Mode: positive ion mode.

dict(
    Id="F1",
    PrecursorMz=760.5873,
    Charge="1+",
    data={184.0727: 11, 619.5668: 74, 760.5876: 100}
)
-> Ion formula C42H83NO8P+; adduct and structure open. Likely class: Glycerophospholipids. RT = 7.5 min.
Peaks:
  760.5876 C42H83NO8P+ precursor
  619.5668 C40H75O4+
  184.0727 C5H15NO4P+

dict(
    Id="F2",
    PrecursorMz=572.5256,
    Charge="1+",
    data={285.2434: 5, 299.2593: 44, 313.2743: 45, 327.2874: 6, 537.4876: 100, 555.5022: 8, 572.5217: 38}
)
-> DG 15:0_16:0, C34H66O5, [M+NH4]+; diacylglycerol by its class-specific fragments. RT = 7.6 min.
Peaks:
  572.5217 C34H70NO5+ precursor
  555.5022 C34H67O5+
  537.4876 C34H65O4+
  313.2743 C19H37O3+
  299.2593 C18H35O3+
  285.2434 C17H33O3+

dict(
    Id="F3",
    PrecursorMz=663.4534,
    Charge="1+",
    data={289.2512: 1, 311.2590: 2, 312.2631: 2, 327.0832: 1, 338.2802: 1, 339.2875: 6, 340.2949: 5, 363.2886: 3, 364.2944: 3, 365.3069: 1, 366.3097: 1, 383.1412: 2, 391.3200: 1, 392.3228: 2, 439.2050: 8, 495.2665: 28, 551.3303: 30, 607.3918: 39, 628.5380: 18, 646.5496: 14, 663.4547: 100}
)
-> C42H64O4P+; most likely C42H63O4P as [M+H]+. No structure assigned. Likely class: Organic phosphoric acids and derivatives. RT = 7.9 min.
Possible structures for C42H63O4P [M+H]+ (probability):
  27% Tris(2,4-di-tert-butylphenyl)phosphate, CC(C)(C)c1ccc(OP(=O)(Oc2ccc(C(C)(C)C)cc2C(C)(C)C)Oc2ccc(C(C)(C)C)cc2C(C)(C)C)c(C(C)(C)C)c1
  7% tris(3,5-ditert-butylphenyl) phosphate, CC(C)(C)c1cc(OP(=O)(Oc2cc(C(C)(C)C)cc(C(C)(C)C)c2)Oc2cc(C(C)(C)C)cc(C(C)(C)C)c2)cc(C(C)(C)C)c1
  5% tris(2,3-ditert-butylphenyl) phosphate, CC(C)(C)c1cccc(OP(=O)(Oc2cccc(C(C)(C)C)c2C(C)(C)C)Oc2cccc(C(C)(C)C)c2C(C)(C)C)c1C(C)(C)C
  5% tris(2,5-ditert-butylphenyl) phosphate, CC(C)(C)c1ccc(C(C)(C)C)c(OP(=O)(Oc2cc(C(C)(C)C)ccc2C(C)(C)C)Oc2cc(C(C)(C)C)ccc2C(C)(C)C)c1
  4% tris(3,4-ditert-butylphenyl) phosphate, CC(C)(C)c1ccc(OP(=O)(Oc2ccc(C(C)(C)C)c(C(C)(C)C)c2)Oc2ccc(C(C)(C)C)c(C(C)(C)C)c2)cc1C(C)(C)C
  52% none of these
Peaks:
  663.4547 C42H64O4P+ precursor
  607.3918 C38H56O4P+
  551.3303 C34H48O4P+
  495.2665 C30H40O4P+
  439.2050 C26H32O4P+
  383.1412 C22H24O4P+

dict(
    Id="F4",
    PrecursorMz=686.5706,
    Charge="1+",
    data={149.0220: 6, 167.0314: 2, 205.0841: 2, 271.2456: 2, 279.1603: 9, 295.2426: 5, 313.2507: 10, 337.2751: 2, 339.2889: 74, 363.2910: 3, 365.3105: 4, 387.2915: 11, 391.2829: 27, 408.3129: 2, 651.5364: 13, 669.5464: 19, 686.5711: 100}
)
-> Tentative composition C43H76NO5+. RT = 7.8 min.
Peaks:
  686.5711 C43H76NO5+ precursor
  669.5464 C43H73O5+
  651.5364 C43H71O4+
  391.2829 C24H39O4+
  387.2915 C25H39O3+
  339.2889 C21H39O3+
  295.2426 C22H31+
  279.1603 C16H23O4+

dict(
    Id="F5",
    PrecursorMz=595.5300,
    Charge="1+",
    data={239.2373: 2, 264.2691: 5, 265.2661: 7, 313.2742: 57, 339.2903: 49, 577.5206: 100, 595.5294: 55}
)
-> Tentative composition C37H71O5+. RT = 7.9 min.
Peaks:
  595.5294 C37H71O5+ precursor
  577.5206 C37H69O4+
  339.2903 C21H39O3+
  313.2742 C19H37O3+

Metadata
Organism or sample type: Homo sapiens
Run details: treatment: BSA-oleate; medium: delipidated serum DMEM; genotype: TM6SF2 knockdown (shRNA); strain: HuH-7_Lok; material: HuH-7_Lok liver cell line cells; dose: 200 µM oleate for 24 h
Dataset: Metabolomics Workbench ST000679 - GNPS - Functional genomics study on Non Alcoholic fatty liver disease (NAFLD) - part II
Tags: Metabolomics Workbench, ST000679, MS analysis
